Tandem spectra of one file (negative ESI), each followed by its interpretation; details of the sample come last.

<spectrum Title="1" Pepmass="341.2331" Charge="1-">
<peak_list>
  <Peak moz="59.0138" y="62" label="C2H3O2-"/>
  <Peak moz="87.0092" y="61" label="C3H3O3-"/>
  <Peak moz="239.0400" y="40"/>
  <Peak moz="284.3051" y="34"/>
  <Peak moz="341.2341" y="100" label="C19H33O5- precursor"/>
</peak_list>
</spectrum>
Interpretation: Ion formula C19H33O5-; adduct and structure open. (p = 0.94). tR 17.5 min. CE 30.

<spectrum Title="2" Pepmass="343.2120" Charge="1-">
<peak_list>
  <Peak moz="57.0348" y="45" label="C3H5O-"/>
  <Peak moz="59.0139" y="100" label="C2H3O2-"/>
  <Peak moz="87.0089" y="42" label="C3H3O3-"/>
  <Peak moz="113.0607" y="40" label="C6H9O2-"/>
</peak_list>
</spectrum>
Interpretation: Ion formula C18H31O6-; adduct and structure open. (p = 0.99). tR 17.5 min. CE 30.

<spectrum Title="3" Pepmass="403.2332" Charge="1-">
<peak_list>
  <Peak moz="59.0138" y="100" label="C2H3O2-"/>
  <Peak moz="94.1181" y="18"/>
  <Peak moz="97.0661" y="36" label="C6H9O-"/>
  <Peak moz="113.0608" y="21" label="C6H9O2-"/>
  <Peak moz="163.9846" y="17"/>
  <Peak moz="312.2404" y="17"/>
</peak_list>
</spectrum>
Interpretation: Ion formula C20H35O8-; adduct and structure open. (p = 0.97). tR 17.5 min. CE 30.

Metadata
Instrument: Thermo Orbitrap ID-X Tribrid
Method: negative mode lipidomics, C18
Run type: pooled QC
This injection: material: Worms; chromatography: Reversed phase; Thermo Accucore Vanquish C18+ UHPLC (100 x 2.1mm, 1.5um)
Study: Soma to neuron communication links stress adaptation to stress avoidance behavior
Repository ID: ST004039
